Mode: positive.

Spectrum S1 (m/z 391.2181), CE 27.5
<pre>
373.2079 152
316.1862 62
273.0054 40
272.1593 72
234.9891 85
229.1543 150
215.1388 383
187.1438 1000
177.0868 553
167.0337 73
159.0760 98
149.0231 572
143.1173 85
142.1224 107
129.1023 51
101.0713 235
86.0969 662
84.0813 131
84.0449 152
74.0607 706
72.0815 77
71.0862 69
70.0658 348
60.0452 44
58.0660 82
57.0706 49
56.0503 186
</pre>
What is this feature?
C16H31N4O7+; most likely C16H30N4O7 as [M+H]+. No structure assigned. Likely class: Polypeptides.
Peak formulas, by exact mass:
m/z 56.0503 C3H6N+
m/z 57.0706 C4H9+
m/z 58.0660 C3H8N+
m/z 60.0452 C2H6NO+
m/z 70.0658 C4H8N+
m/z 71.0862 C5H11+
m/z 72.0815 C4H10N+
m/z 74.0607 C3H8NO+
m/z 84.0449 C4H6NO+
m/z 84.0813 C5H10N+
m/z 86.0969 C5H12N+
m/z 101.0713 C4H9N2O+
m/z 129.1023 C6H13N2O+
m/z 142.1224 C8H16NO+
m/z 143.1173 C7H15N2O+
m/z 149.0231 C8H5O3+
m/z 159.0760 C6H11N2O3+
m/z 167.0337 C8H7O4+
m/z 177.0868 C6H13N2O4+
m/z 187.1438 C9H19N2O2+
m/z 215.1388 C10H19N2O3+
m/z 229.1543 C11H21N2O3+
m/z 316.1862 C14H26N3O5+ (loss of C2H5NO2)
m/z 373.2079 C16H29N4O6+ (loss of H2O)

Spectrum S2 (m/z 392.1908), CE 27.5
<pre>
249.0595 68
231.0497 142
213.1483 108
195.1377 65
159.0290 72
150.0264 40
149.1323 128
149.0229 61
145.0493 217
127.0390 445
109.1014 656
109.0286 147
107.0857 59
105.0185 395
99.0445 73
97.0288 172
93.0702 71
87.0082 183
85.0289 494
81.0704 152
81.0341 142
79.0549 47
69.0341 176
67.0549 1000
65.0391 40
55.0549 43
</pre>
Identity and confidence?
C17H30NO9+; most likely C17H26O9 as [M+NH4]+. No structure assigned. Likely class: Fatty Acyls.
Peak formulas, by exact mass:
m/z 55.0549 C4H7+
m/z 65.0391 C5H5+
m/z 67.0549 C5H7+
m/z 69.0341 C4H5O+
m/z 79.0549 C6H7+
m/z 81.0341 C5H5O+
m/z 81.0704 C6H9+
m/z 85.0289 C4H5O2+
m/z 87.0082 C3H3O3+
m/z 93.0702 C7H9+
m/z 97.0288 C5H5O2+
m/z 99.0445 C5H7O2+
m/z 105.0185 C3H5O4+
m/z 107.0857 C8H11+
m/z 109.0286 C6H5O2+
m/z 109.1014 C8H13+
m/z 127.0390 C6H7O3+
m/z 145.0493 C6H9O4+
m/z 149.0229 C8H5O3+
m/z 149.1323 C11H17+
m/z 159.0290 C6H7O5+
m/z 195.1377 C12H19O2+
m/z 213.1483 C12H21O3+
m/z 231.0497 C9H11O7+

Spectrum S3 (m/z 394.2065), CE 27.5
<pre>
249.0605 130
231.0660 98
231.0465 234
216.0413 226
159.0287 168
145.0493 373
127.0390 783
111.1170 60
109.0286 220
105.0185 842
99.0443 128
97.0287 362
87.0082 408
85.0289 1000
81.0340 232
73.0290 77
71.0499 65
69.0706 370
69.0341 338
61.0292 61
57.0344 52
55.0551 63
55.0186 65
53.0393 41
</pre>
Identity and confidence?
C17H32NO9+; most likely C17H28O9 as [M+NH4]+. No structure assigned.
Chance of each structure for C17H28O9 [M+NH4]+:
C=CCCCCCCOC1OC(COC(=O)CC(=O)O)C(O)C(O)C1O (in silico) (0.14)
not listed (0.86)
Peak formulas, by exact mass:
m/z 53.0393 C4H5+
m/z 55.0186 C3H3O+
m/z 55.0551 C4H7+
m/z 57.0344 C3H5O+
m/z 61.0292 C2H5O2+
m/z 69.0341 C4H5O+
m/z 69.0706 C5H9+
m/z 71.0499 C4H7O+
m/z 73.0290 C3H5O2+
m/z 81.0340 C5H5O+
m/z 85.0289 C4H5O2+
m/z 87.0082 C3H3O3+
m/z 97.0287 C5H5O2+
m/z 99.0443 C5H7O2+
m/z 105.0185 C3H5O4+
m/z 109.0286 C6H5O2+
m/z 111.1170 C8H15+
m/z 127.0390 C6H7O3+
m/z 145.0493 C6H9O4+
m/z 159.0287 C6H7O5+
m/z 216.0413 C12H8O4+•
m/z 249.0605 C9H13O8+

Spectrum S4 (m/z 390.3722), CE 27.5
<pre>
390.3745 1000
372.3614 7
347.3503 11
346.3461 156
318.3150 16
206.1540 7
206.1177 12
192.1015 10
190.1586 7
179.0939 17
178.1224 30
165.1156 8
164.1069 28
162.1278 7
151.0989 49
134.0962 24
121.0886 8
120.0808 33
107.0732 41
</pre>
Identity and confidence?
C26H48NO+; most likely C26H47NO as [M+H]+. No structure assigned.
Peak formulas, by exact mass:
m/z 107.0732 C7H9N+•
m/z 120.0808 C8H10N+
m/z 134.0962 C9H12N+
m/z 151.0989 C9H13NO+•
m/z 162.1278 C11H16N+
m/z 164.1069 C10H14NO+
m/z 178.1224 C11H16NO+
m/z 190.1586 C13H20N+
m/z 206.1540 C13H20NO+
m/z 318.3150 C22H40N+ (loss of C4H8O)
m/z 346.3461 C24H44N+ (loss of C2H4O)
m/z 390.3745 C26H48NO+ (precursor)

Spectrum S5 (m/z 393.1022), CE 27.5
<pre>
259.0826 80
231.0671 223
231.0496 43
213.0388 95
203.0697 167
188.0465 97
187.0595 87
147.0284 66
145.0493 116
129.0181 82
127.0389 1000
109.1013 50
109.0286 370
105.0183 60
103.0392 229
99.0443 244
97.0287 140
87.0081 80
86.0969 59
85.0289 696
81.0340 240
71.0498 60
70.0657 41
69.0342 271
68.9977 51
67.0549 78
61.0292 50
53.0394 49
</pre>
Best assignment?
The ion is C15H21O12+.
Peak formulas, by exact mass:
m/z 53.0394 C4H5+
m/z 61.0292 C2H5O2+
m/z 67.0549 C5H7+
m/z 68.9977 C3HO2+
m/z 69.0342 C4H5O+
m/z 71.0498 C4H7O+
m/z 81.0340 C5H5O+
m/z 85.0289 C4H5O2+
m/z 87.0081 C3H3O3+
m/z 97.0287 C5H5O2+
m/z 99.0443 C5H7O2+
m/z 103.0392 C4H7O3+
m/z 105.0183 C3H5O4+
m/z 109.0286 C6H5O2+
m/z 109.1013 C8H13+
m/z 127.0389 C6H7O3+
m/z 129.0181 C5H5O4+
m/z 145.0493 C6H9O4+
m/z 147.0284 C5H7O5+
m/z 187.0595 C8H11O5+
m/z 203.0697 C12H11O3+
m/z 213.0388 C9H9O6+
m/z 231.0496 C9H11O7+
m/z 259.0826 C11H15O7+

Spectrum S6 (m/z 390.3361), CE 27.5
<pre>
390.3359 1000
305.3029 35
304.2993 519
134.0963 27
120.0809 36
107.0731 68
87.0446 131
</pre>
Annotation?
The ion is C25H44NO2+. Likely class: Fatty Acyls.
Peak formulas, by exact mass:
m/z 87.0446 C4H7O2+
m/z 107.0731 C7H9N+•
m/z 120.0809 C8H10N+
m/z 134.0963 C9H12N+
m/z 304.2993 C21H38N+ (loss of C4H6O2)
m/z 390.3359 C25H44NO2+ (precursor)

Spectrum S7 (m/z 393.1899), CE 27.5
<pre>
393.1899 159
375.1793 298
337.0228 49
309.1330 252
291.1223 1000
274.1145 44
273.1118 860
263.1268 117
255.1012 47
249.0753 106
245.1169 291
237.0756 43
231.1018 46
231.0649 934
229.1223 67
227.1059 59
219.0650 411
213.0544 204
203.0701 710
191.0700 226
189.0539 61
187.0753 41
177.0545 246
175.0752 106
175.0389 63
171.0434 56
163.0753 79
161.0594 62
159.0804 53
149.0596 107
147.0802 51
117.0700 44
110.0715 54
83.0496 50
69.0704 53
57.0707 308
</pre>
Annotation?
C21H29O7+; most likely C21H28O7 as [M+H]+. No structure assigned.
Peak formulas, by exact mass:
m/z 57.0707 C4H9+
m/z 69.0704 C5H9+
m/z 83.0496 C5H7O+
m/z 117.0700 C9H9+
m/z 147.0802 C10H11O+
m/z 149.0596 C9H9O2+
m/z 159.0804 C11H11O+
m/z 161.0594 C10H9O2+
m/z 163.0753 C10H11O2+
m/z 171.0434 C11H7O2+
m/z 175.0389 C10H7O3+
m/z 175.0752 C11H11O2+
m/z 177.0545 C10H9O3+
m/z 187.0753 C12H11O2+
m/z 189.0539 C11H9O3+
m/z 191.0700 C11H11O3+
m/z 203.0701 C12H11O3+
m/z 213.0544 C13H9O3+
m/z 219.0650 C12H11O4+
m/z 229.1223 C15H17O2+
m/z 231.0649 C13H11O4+
m/z 231.1018 C14H15O3+
m/z 237.0756 C12H13O5+
m/z 245.1169 C15H17O3+
m/z 249.0753 C13H13O5+
m/z 273.1118 C16H17O4+
m/z 291.1223 C16H19O5+
m/z 309.1330 C16H21O6+ (loss of C5H8O)
m/z 375.1793 C21H27O6+ (loss of H2O)
m/z 393.1899 C21H29O7+ (precursor)

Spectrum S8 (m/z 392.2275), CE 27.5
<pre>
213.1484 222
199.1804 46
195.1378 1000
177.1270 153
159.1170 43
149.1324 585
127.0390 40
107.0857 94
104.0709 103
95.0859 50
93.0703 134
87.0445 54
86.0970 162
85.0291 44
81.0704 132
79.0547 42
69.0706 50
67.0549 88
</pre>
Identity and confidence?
C18H34NO8+; most likely C18H30O8 as [M+NH4]+. No structure assigned.
Peak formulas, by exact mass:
m/z 67.0549 C5H7+
m/z 69.0706 C5H9+
m/z 79.0547 C6H7+
m/z 81.0704 C6H9+
m/z 85.0291 C4H5O2+
m/z 87.0445 C4H7O2+
m/z 93.0703 C7H9+
m/z 95.0859 C7H11+
m/z 107.0857 C8H11+
m/z 127.0390 C6H7O3+
m/z 149.1324 C11H17+
m/z 159.1170 C12H15+
m/z 177.1270 C12H17O+
m/z 195.1378 C12H19O2+
m/z 213.1484 C12H21O3+

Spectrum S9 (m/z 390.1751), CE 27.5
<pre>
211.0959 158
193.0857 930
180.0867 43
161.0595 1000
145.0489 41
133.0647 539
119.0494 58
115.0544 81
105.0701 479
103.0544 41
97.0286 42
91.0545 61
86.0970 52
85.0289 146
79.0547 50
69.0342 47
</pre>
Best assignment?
The ion is C17H28NO9+.
Peak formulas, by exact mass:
m/z 69.0342 C4H5O+
m/z 79.0547 C6H7+
m/z 85.0289 C4H5O2+
m/z 91.0545 C7H7+
m/z 97.0286 C5H5O2+
m/z 103.0544 C8H7+
m/z 105.0701 C8H9+
m/z 115.0544 C9H7+
m/z 119.0494 C8H7O+
m/z 133.0647 C9H9O+
m/z 145.0489 C6H9O4+
m/z 161.0595 C10H9O2+
m/z 180.0867 C6H14NO5+
m/z 193.0857 C11H13O3+
m/z 211.0959 C11H15O4+

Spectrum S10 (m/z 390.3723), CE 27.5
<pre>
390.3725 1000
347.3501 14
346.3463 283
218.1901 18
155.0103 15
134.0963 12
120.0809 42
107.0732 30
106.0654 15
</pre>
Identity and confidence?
The ion is C26H48NO+.
Peak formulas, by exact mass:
m/z 106.0654 C7H8N+
m/z 107.0732 C7H9N+•
m/z 120.0809 C8H10N+
m/z 134.0963 C9H12N+
m/z 218.1901 C15H24N+
m/z 346.3463 C24H44N+ (loss of C2H4O)
m/z 390.3725 C26H48NO+ (precursor)

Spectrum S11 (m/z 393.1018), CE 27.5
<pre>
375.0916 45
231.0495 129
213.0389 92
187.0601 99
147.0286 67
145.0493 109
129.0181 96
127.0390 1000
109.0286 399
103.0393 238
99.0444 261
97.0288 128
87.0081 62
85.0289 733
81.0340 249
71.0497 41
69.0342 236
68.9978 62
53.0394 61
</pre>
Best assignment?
The ion is C15H21O12+.
Peak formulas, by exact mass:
m/z 53.0394 C4H5+
m/z 68.9978 C3HO2+
m/z 69.0342 C4H5O+
m/z 71.0497 C4H7O+
m/z 81.0340 C5H5O+
m/z 85.0289 C4H5O2+
m/z 87.0081 C3H3O3+
m/z 97.0288 C5H5O2+
m/z 99.0444 C5H7O2+
m/z 103.0393 C4H7O3+
m/z 109.0286 C6H5O2+
m/z 127.0390 C6H7O3+
m/z 129.0181 C5H5O4+
m/z 145.0493 C6H9O4+
m/z 147.0286 C5H7O5+
m/z 187.0601 C8H11O5+
m/z 213.0389 C9H9O6+
m/z 231.0495 C9H11O7+
m/z 375.0916 C15H19O11+ (loss of H2O)

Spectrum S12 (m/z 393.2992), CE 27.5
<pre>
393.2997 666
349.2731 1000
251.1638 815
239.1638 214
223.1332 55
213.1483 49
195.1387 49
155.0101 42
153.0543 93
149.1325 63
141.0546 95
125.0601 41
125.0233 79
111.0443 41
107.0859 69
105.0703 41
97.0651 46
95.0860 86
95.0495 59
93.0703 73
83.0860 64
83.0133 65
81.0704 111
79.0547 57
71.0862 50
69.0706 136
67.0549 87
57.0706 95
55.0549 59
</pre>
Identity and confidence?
Ion formula probably C24H41O4+.
Peak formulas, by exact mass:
m/z 55.0549 C4H7+
m/z 57.0706 C4H9+
m/z 67.0549 C5H7+
m/z 69.0706 C5H9+
m/z 71.0862 C5H11+
m/z 79.0547 C6H7+
m/z 81.0704 C6H9+
m/z 83.0133 C4H3O2+
m/z 83.0860 C6H11+
m/z 93.0703 C7H9+
m/z 95.0495 C6H7O+
m/z 95.0860 C7H11+
m/z 97.0651 C6H9O+
m/z 105.0703 C8H9+
m/z 107.0859 C8H11+
m/z 111.0443 C6H7O2+
m/z 125.0233 C6H5O3+
m/z 125.0601 C7H9O2+
m/z 141.0546 C7H9O3+
m/z 149.1325 C11H17+
m/z 153.0543 C8H9O3+
m/z 195.1387 C12H19O2+
m/z 213.1483 C12H21O3+
m/z 223.1332 C13H19O3+
m/z 239.1638 C14H23O3+
m/z 251.1638 C15H23O3+
m/z 349.2731 C22H37O3+ (loss of C2H4O)
m/z 393.2997 C24H41O4+ (precursor)

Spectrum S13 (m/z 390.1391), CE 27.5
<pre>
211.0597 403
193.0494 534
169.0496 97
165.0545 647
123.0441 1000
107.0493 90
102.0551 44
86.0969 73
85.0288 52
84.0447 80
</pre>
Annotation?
The ion is C16H24NO10+.
Peak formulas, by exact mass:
m/z 85.0288 C4H5O2+
m/z 107.0493 C7H7O+
m/z 123.0441 C7H7O2+
m/z 165.0545 C9H9O3+
m/z 169.0496 C8H9O4+
m/z 193.0494 C10H9O4+
m/z 211.0597 C10H11O5+

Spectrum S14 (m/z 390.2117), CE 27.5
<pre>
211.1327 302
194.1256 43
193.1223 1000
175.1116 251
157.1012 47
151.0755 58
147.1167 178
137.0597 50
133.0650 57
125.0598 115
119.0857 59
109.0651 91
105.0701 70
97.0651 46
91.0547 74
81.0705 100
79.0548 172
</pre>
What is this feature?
C18H32NO8+; most likely C18H28O8 as [M+NH4]+. No structure assigned.
Peak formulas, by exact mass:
m/z 79.0548 C6H7+
m/z 81.0705 C6H9+
m/z 91.0547 C7H7+
m/z 97.0651 C6H9O+
m/z 105.0701 C8H9+
m/z 109.0651 C7H9O+
m/z 119.0857 C9H11+
m/z 125.0598 C7H9O2+
m/z 133.0650 C9H9O+
m/z 137.0597 C8H9O2+
m/z 147.1167 C11H15+
m/z 151.0755 C9H11O2+
m/z 157.1012 C12H13+
m/z 175.1116 C12H15O+
m/z 193.1223 C12H17O2+
m/z 211.1327 C12H19O3+

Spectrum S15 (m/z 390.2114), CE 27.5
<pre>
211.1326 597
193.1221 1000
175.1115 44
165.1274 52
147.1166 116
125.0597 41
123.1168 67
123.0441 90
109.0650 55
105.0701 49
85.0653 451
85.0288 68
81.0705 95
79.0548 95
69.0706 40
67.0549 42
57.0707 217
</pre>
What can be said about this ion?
C18H32NO8+; most likely C18H28O8 as [M+NH4]+. No structure assigned.
Peak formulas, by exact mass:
m/z 57.0707 C4H9+
m/z 67.0549 C5H7+
m/z 69.0706 C5H9+
m/z 79.0548 C6H7+
m/z 81.0705 C6H9+
m/z 85.0288 C4H5O2+
m/z 85.0653 C5H9O+
m/z 105.0701 C8H9+
m/z 109.0650 C7H9O+
m/z 123.0441 C7H7O2+
m/z 123.1168 C9H15+
m/z 125.0597 C7H9O2+
m/z 147.1166 C11H15+
m/z 165.1274 C11H17O+
m/z 175.1115 C12H15O+
m/z 193.1221 C12H17O2+
m/z 211.1326 C12H19O3+

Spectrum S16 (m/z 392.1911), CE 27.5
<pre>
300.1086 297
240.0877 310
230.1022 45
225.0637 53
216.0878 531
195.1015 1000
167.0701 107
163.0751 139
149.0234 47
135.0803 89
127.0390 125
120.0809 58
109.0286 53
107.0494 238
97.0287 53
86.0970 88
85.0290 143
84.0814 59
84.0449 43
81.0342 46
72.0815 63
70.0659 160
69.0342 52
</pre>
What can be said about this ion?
The ion is C17H30NO9+.
Peak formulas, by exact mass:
m/z 69.0342 C4H5O+
m/z 81.0342 C5H5O+
m/z 85.0290 C4H5O2+
m/z 97.0287 C5H5O2+
m/z 107.0494 C7H7O+
m/z 109.0286 C6H5O2+
m/z 127.0390 C6H7O3+
m/z 135.0803 C9H11O+
m/z 149.0234 C8H5O3+
m/z 163.0751 C10H11O2+
m/z 167.0701 C9H11O3+
m/z 195.1015 C11H15O3+
m/z 216.0878 C9H14NO5+
m/z 230.1022 C10H16NO5+

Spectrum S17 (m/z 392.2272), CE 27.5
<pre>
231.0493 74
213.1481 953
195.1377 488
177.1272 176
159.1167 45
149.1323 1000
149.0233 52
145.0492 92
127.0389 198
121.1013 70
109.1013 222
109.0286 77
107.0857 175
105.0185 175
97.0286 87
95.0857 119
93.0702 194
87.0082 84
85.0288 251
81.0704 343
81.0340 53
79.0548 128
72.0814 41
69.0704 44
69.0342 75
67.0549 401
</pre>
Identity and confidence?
C18H34NO8+; most likely C18H30O8 as [M+NH4]+. No structure assigned.
Peak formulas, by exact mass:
m/z 67.0549 C5H7+
m/z 69.0342 C4H5O+
m/z 69.0704 C5H9+
m/z 79.0548 C6H7+
m/z 81.0340 C5H5O+
m/z 81.0704 C6H9+
m/z 85.0288 C4H5O2+
m/z 87.0082 C3H3O3+
m/z 93.0702 C7H9+
m/z 95.0857 C7H11+
m/z 97.0286 C5H5O2+
m/z 105.0185 C3H5O4+
m/z 107.0857 C8H11+
m/z 109.0286 C6H5O2+
m/z 109.1013 C8H13+
m/z 121.1013 C9H13+
m/z 127.0389 C6H7O3+
m/z 145.0492 C6H9O4+
m/z 149.0233 C8H5O3+
m/z 149.1323 C11H17+
m/z 159.1167 C12H15+
m/z 177.1272 C12H17O+
m/z 195.1377 C12H19O2+
m/z 213.1481 C12H21O3+

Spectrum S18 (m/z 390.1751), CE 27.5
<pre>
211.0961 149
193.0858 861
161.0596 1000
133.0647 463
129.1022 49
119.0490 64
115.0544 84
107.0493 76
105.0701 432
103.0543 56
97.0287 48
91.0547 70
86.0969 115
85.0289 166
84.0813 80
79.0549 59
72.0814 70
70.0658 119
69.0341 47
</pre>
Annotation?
The ion is C17H28NO9+.
Peak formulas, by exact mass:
m/z 69.0341 C4H5O+
m/z 79.0549 C6H7+
m/z 85.0289 C4H5O2+
m/z 91.0547 C7H7+
m/z 97.0287 C5H5O2+
m/z 103.0543 C8H7+
m/z 105.0701 C8H9+
m/z 107.0493 C7H7O+
m/z 115.0544 C9H7+
m/z 119.0490 C8H7O+
m/z 133.0647 C9H9O+
m/z 161.0596 C10H9O2+
m/z 193.0858 C11H13O3+
m/z 211.0961 C11H15O4+

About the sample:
Species named by the depositors: Coriandrum sativum
MS platform: Q Exactive
Project: Reference metabolome of Coriandrum sativum, several tissues, redundant spectra removed
